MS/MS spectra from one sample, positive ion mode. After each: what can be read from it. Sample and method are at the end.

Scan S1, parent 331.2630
strong (>30%): 331.2631 [C22H35O2+ precursor] 229.1586 [C16H21O+ (loss of C6H14O)]
medium (5-30%): 187.1116 [C13H15O+ (loss of C9H20O)] 149.0597 [C9H9O2+ (loss of C13H26)] 205.1221 [C13H17O2+ (loss of C9H18)] 159.0804 [C11H11O+ (loss of C11H24O)] 201.1272 [C14H17O+ (loss of C8H18O)] 135.0804 [C9H11O+ (loss of C13H24O)] 177.0907 [C11H13O2+ (loss of C11H22)]
weak (<5%): 247.1691 [C16H23O2+ (loss of C6H12)] 173.0961 [C12H13O+ (loss of C10H22O)] 191.1065 [C12H15O2+ (loss of C10H20)] 97.1012 [C7H13+] 175.1116 [C12H15O+ (loss of C10H20O)] 215.1430 111.1169 275.2005 123.1171 149.0961 109.1012 219.1377 177.1275 313.2522 163.1480 121.1011 243.1738 95.0856 121.0285
What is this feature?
The ion is C22H35O2+. (p = 0.98). tR 1762 s.

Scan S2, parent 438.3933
strong (>30%): 154.1224 [C9H16NO+] 140.1067 [C8H14NO+] 95.0855 [C7H11+] 98.0600 [C5H8NO+] 109.1011 [C8H13+] 97.1012 [C7H13+]
medium (5-30%): 116.0705 [C5H10NO2+] 123.1167 [C9H15+] 111.1168 [C8H15+] 97.0647 [C6H9O+] 139.1115 [C9H15O+] 420.4207 300.2890 [C18H38NO2+ (loss of C9H14O)] 112.1119 [C7H14N+] 137.1320 [C10H17+] 136.1118 [C9H14N+] 267.2682 [C18H35O+ (loss of C9H17NO2)] 96.0807 [C6H10N+] 99.0801 [C6H11O+]
weak (<5%): 123.0802 [C8H11O+] 151.1478 172.1332 382.1280 340.3184 312.3612 125.1333 98.0960 93.0697
What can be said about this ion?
Likely formula C27H51NO3 ([M+H]+, ion C27H52NO3+). Class: Fatty Acyls. (p = 0.92). tR 3020 s.
Candidates for C27H51NO3 [M+H]+, with the chance of each: CCCCCCCCCCCCCCCCCC(=O)ON1C(C)(C)CC(=O)CC1(C)C (in silico) 0.17 | other 0.83

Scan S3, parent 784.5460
strong (>30%): 184.0733 [C5H15NO4P+] 207.9979
medium (5-30%): 577.5191 [C37H69O4+] 120.9662 185.0770
weak (<5%): 599.5019 [C39H67O4+ (loss of C4H12NO5P)] 138.1278 124.9999 626.4988 186.0778
Best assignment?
Likely formula C43H78NO9P ([M+H]+, ion C43H79NO9P+). Class: Glycerophospholipids. (p = 0.95). tR 3044 s.

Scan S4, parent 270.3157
strong (>30%): 253.2876 [C18H37+ (loss of NH3)] 210.2593
medium (5-30%): 211.2498 216.2407 224.2704 207.1163 129.9507 241.1239 183.2355 200.2546 157.2017 135.0092 156.1961
weak (<5%): 112.1325 144.9644
Best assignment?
The ion is C18H40N+. Class: Organonitrogen compounds. (p = 0.93). tR 1918 s.

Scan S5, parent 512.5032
strong (>30%): 512.5031 [C32H66NO3+ precursor]
medium (5-30%): 256.2267 [C15H30NO2+] 296.3308 [C20H42N+] 494.4927 [C32H64NO2+ (loss of H2O)]
weak (<5%): 300.3259 [C19H42NO+] 224.2004 [C14H26NO+] 450.5033 268.2990 282.3151 284.2581 242.2114 260.2222
Identity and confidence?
Likely formula C32H65NO3 ([M+H]+, ion C32H66NO3+). (p = 0.87). tR 2401 s.

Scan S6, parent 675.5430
strong (>30%): 184.0760 [C12H10NO+] 657.6141
medium (5-30%): 619.5012 [C35H72O6P+ (loss of C2H4N2)]
weak (<5%): 601.4585 [C34H66O6P+ (loss of C3H10N2)] 658.6837 562.6073
What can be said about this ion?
Lipid SM 32:1;O2 (C37H75N2O6P, [M+H]+); chains and positions are not fixed. (p = 0.93). tR 2868 s.

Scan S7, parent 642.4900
strong (>30%): 612.4835 [C35H66NO7+ (loss of CH2O)] 624.4830 [C36H66NO7+ (loss of H2O)] 512.3576 [C28H50NO7+ (loss of C8H18O)] 556.4327 642.4944 [C36H68NO8+ precursor] 470.3692 358.2346
medium (5-30%): 475.3990 [C27H55O6+ (loss of C9H13NO2)] 595.4807 [C35H65NO6+•] 500.3592 [C27H50NO7+ (loss of C9H18O)] 168.1019 [C9H14NO2+] 530.3692 [C28H52NO8+ (loss of C8H16)] 513.3745 [C29H53O7+ (loss of C7H15NO)] 363.2741 [C19H39O6+] 609.4589 [C35H63NO7+•] 484.3626 [C27H50NO6+ (loss of C9H18O2)] 596.4872 [C35H66NO6+ (loss of CH2O2)] 397.2951 [C23H41O5+] 455.3019 [C25H43O7+ (loss of C11H25NO)] 427.3162 456.2961 [C24H42NO7+ (loss of C12H26O)] 140.1071 [C8H14NO+] 401.3019 568.4213 [C32H58NO7+ (loss of C4H10O)] 594.4727 [C35H64NO6+ (loss of CH4O2)] 488.3726 489.3773 [C27H53O7+ (loss of C9H15NO)] 110.0966 [C7H12N+]
Annotation?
Level 4: C36H67NO8 | [M+H]+. tR 1362 s.

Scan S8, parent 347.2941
strong (>30%): 135.0804 [C9H11O+] 149.0960 [C10H13O+ (loss of C13H26O)] 347.2940 [C23H39O2+ precursor] 151.0753 [C9H11O2+ (loss of C14H28)] 175.1116 [C12H15O+ (loss of C11H24O)] 203.1429 [C14H19O+ (loss of C9H20O)] 179.1065 [C11H15O2+ (loss of C12H24)]
medium (5-30%): 97.1013 [C7H13+] 123.1169 [C9H15+] 161.0959 [C11H13O+ (loss of C12H26O)] 107.0492 [C7H7O+] 189.1272 [C13H17O+ (loss of C10H22O)] 109.1012 [C8H13+] 95.0856 [C7H11+] 163.1117 [C11H15O+ (loss of C12H24O)] 133.0648 [C9H9O+] 111.1169 [C8H15+] 165.0908 [C10H13O2+ (loss of C13H26)] 147.0803 [C10H11O+] 121.0648 [C8H9O+] 137.1324 [C10H17+] 217.1582 [C15H21O+ (loss of C8H18O)] 123.0805 [C8H11O+]
weak (<5%): 231.1745 [C16H23O+ (loss of C7H16O)] 123.0442 [C7H7O2+] 177.1271 [C12H17O+ (loss of C11H22O)] 137.0961 [C9H13O+] 151.1479
What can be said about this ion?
The ion is C23H39O2+. (p = 0.93). tR 2126 s.

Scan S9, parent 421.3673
strong (>30%): 421.3669 [C27H49O3+ precursor]
medium (5-30%): 109.1012 [C8H13+] 376.2597 403.3566 [C27H47O2+ (loss of H2O)] 123.1168 [C9H15+] 151.1480 [C11H19+] 95.0856 [C7H11+] 137.1323 [C10H17+] 111.1168 [C8H15+] 97.1013 [C7H13+] 191.1792 [C14H23+] 149.0597 [C9H9O2+] 149.1324 [C11H17+] 121.1011 [C9H13+] 385.3464 [C27H45O+ (loss of 2 H2O)] 135.1167 [C10H15+] 137.0960 [C9H13O+] 163.1481 [C12H19+] 140.1434
weak (<5%): 155.0102 107.0855 [C8H11+] 165.1639 [C12H21+] 135.0805 [C9H11O+] 151.1117 [C10H15O+] 155.1068 [C9H15O2+] 179.1431 [C12H19O+] 113.0599 [C6H9O2+] 177.1638 [C13H21+]
What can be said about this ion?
The ion is C27H49O3+. (p = 0.95). tR 1533 s.

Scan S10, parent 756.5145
strong (>30%): 184.0730 [C5H15NO4P+] 615.4973 [C39H67O5+ (loss of C2H8NO4P)] 519.4028 [C32H55O5+]
medium (5-30%): 165.1272 [C11H17O+] 339.2887 [C21H39O3+] 113.0961 [C7H13O+] 135.1166 [C10H15+] 265.2523 [C18H33O+] 95.0855 [C7H11+] 181.1219 [C11H17O2+] 149.0957 [C10H13O+]
weak (<5%): 277.2161 [C18H29O2+] 109.1010 [C8H13+] 238.1196 121.1011 320.2582 351.2518 97.1011 147.1168 146.9816 93.0699 107.0853 163.1115 573.4352 149.1323
Identity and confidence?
The ion is C41H75NO9P+. Class: Glycerophospholipids. (p = 0.93). tR 2426 s.

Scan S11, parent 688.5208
strong (>30%): 133.0859 [C6H13O3+]
medium (5-30%): 177.1120 [C8H17O4+] 117.0909 [C6H13O2+] 97.1012 [C7H13+] 140.1434 131.0702 [C6H11O3+]
weak (<5%): 221.1384 [C10H21O5+] 111.1169 [C8H15+] 257.2477 [C16H33O2+] 175.0964 99.1168 169.1953 113.1326 135.1014
Annotation?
The ion is C34H74NO12+. Class: Organooxygen compounds. (p = 0.99). tR 1091 s.

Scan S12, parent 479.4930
strong (>30%): 479.4934 [C31H63N2O+ precursor] 123.1169 [C9H15+]
medium (5-30%): 462.4670 [C31H60NO+ (loss of NH3)] 406.4046 [C27H52NO+ (loss of C4H11N)] 340.3577 [C22H46NO+ (loss of C9H17N)]
weak (<5%): 140.1435 [C9H18N+] 434.4351 [C29H56NO+ (loss of C2H7N)] 423.3023 95.0857 109.1013 461.4373 141.1470
Identity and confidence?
Likely formula C31H62N2O ([M+H]+, ion C31H63N2O+). (p = 0.98). tR 2606 s.
Candidates for C31H62N2O [M+H]+, with the chance of each: CCCCCCCCCCCCCCCCCCCCCC(=O)NC1CC(C)(C)NC(C)(C)C1 (in silico) 0.22 | other 0.78

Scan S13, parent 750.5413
strong (>30%): 184.0732 [C5H15NO4P+] 361.2735 [C23H37O3+]
medium (5-30%): 567.4379 390.2764 245.2262 [C18H29+] 146.9816 269.2262 [C20H29+] 292.2997 [C20H38N+] 119.0856 [C9H11+] 750.5426 [C43H77NO7P+ precursor] 129.0546 [C6H9O3+] 95.0856 [C7H11+] 545.4556 [C35H61O4+] 287.2370 [C20H31O+] 203.1791 [C15H23+] 171.1167 [C13H15+] 105.0698 [C8H9+] 157.1011 [C12H13+] 133.1012 [C10H13+] 121.1012 [C9H13+] 691.4290 131.0855 [C10H11+] 609.5245 [C41H69O3+ (loss of C2H8NO4P)] 93.0699 [C7H9+]
weak (<5%): 91.0543 [C7H7+] 387.2886 [C25H39O3+] 109.1013 [C8H13+] 147.1167 [C11H15+]
What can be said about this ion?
The ion is C43H77NO7P+. (p = 1.00). tR 2915 s.

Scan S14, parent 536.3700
strong (>30%): 299.0615 395.3517 [C25H47O3+ (loss of C2H8NO4P)] 415.0362 281.0508 149.0448
medium (5-30%): 359.0278 167.0553 344.9761 503.1073 223.0633 221.0838 342.3365 [C21H44NO2+ (loss of C6H11O5P)] 341.0173 239.0950
weak (<5%): 364.3558 [C24H46NO+ (loss of C3H9O6P)] 476.8696 155.0101 321.3143 297.0847 140.1435 123.1169 283.0299
What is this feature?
Lipid: LPE 22:1 (C27H54NO7P, [M+H]+). tR 1903 s.

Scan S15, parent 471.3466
strong (>30%): 233.1535 [C15H21O2+] 205.1584 [C14H21O+] 251.1640 [C15H23O3+] 209.1536 [C13H21O2+] 109.1012 [C8H13+] 163.1481 [C12H19+] 165.1637 [C12H21+] 135.0805 [C9H11O+] 149.0959 [C10H13O+] 123.1168 [C9H15+] 191.1428 [C13H19O+]
medium (5-30%): 139.0752 [C8H11O2+] 153.0910 [C9H13O2+] 95.0857 [C7H11+] 121.1012 [C9H13+] 187.1480 [C14H19+] 107.0855 [C8H11+] 345.2066 [C21H29O4+ (loss of C9H18)] 247.1695 [C16H23O2+] 177.0912 [C11H13O2+] 135.1167 [C10H15+] 215.1426 [C15H19O+] 163.1114 [C11H15O+] 177.1634 [C13H21+] 149.1324 [C11H17+] 151.1478 [C11H19+] 137.0962 [C9H13O+] 163.0754 [C10H11O2+]
Identity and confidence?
The ion is C30H47O4+. (p = 0.98). tR 1947 s.

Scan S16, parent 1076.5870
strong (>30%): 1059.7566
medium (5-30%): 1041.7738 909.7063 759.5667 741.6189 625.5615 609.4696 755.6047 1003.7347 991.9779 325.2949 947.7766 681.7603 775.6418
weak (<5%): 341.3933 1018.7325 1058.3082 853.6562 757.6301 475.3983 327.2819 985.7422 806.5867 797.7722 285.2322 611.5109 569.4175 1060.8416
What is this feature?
No annotation. tR 1767 s.

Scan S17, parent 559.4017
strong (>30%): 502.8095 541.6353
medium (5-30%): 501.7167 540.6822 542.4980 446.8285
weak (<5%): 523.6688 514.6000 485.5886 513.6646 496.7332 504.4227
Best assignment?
No annotation. tR 2761 s.

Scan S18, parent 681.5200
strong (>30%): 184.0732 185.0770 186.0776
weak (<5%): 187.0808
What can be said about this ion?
Unknown. tR 2814 s.

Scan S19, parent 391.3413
strong (>30%): 131.0702 [C6H11O3+] 149.0808 [C6H13O4+] 167.0914 [C6H15O5+] 133.0859 149.0233 101.0598 [C5H9O2+] 93.0547 [C3H9O3+] 115.0754 [C6H11O2+]
medium (5-30%): 119.0703 [C5H11O3+] 97.1013 [C7H13+] 111.1170 [C8H15+] 109.1013 [C8H13+] 123.1169 [C9H15+] 95.0856 [C7H11+] 105.0547 [C4H9O3+] 113.0599 [C6H9O2+] 335.2145 137.0960 [C9H13O+] 137.1323 [C10H17+] 123.0804 [C8H11O+] 121.1013 [C9H13+]
weak (<5%): 151.1477 [C11H19+] 125.0962 [C8H13O+] 99.1173 [C7H15+] 125.1326 [C9H17+] 103.0752 [C5H11O2+] 299.2930 [C19H39O2+ (loss of C3H8O3)] 149.1321 [C11H17+]
Annotation?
Likely formula C22H46O5 ([M+H]+, ion C22H47O5+). (p = 0.98). tR 1650 s.
Candidates for C22H46O5 [M+H]+, with the chance of each: CC(C)CCCC(C)CCCC(C)CCCOCC(O)COCC(O)CO 0.26 | 3-(3-hexadecoxy-2-hydroxypropoxy)propane-1,2-diol, CCCCCCCCCCCCCCCCOCC(O)COCC(O)CO 0.14 | other 0.60

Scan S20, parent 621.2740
strong (>30%): 621.2731 [C35H39F2N2O6+ precursor] 565.2106 [C31H31F2N2O6+ (loss of C4H8)]
medium (5-30%): 509.1481 [C27H23F2N2O6+ (loss of C8H16)] 433.1175 377.0550
What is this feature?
Ion C35H39F2N2O6+; neutral C35H38F2N2O6, RDBE 17; structure open. tR 1148 s.

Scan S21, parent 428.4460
strong (>30%): 428.4464 [C27H58NO2+ precursor] 352.3938 [C24H50N+ (loss of C3H8O2)]
medium (5-30%): 356.3889 [C23H50NO+ (loss of C4H8O)] 102.0915 [C5H12NO+]
weak (<5%): 410.4355 [C27H56NO+ (loss of H2O)] 159.0442 338.3781 [C23H48N+ (loss of C4H10O2)] 392.4255 [C27H54N+ (loss of 2 H2O)] 116.1071
Which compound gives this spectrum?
The ion is C27H58NO2+. (p = 0.97). tR 2864 s.

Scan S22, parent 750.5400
strong (>30%): 184.0731 [C5H15NO4P+] 361.2734 [C23H37O3+]
medium (5-30%): 185.0768 186.0775 390.2768 387.2897 [C25H39O3+] 359.2580 [C23H35O3+]
weak (<5%): 292.2992 707.4922 93.0699 146.9815 121.1013
What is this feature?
The ion is C43H77NO7P+. (p = 0.95). tR 3445 s.

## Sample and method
Organism or sample type: Homo sapiens
MS platform: LTQ Orbitrap Velos
Method: lipidomics LC-MS/MS positive mode, HSS T3 column, LTQ Orbitrap Velos
Time: 48 h
Material: primary human airway epithelial cells
Treatment: icMERS-CoV infection
Dataset: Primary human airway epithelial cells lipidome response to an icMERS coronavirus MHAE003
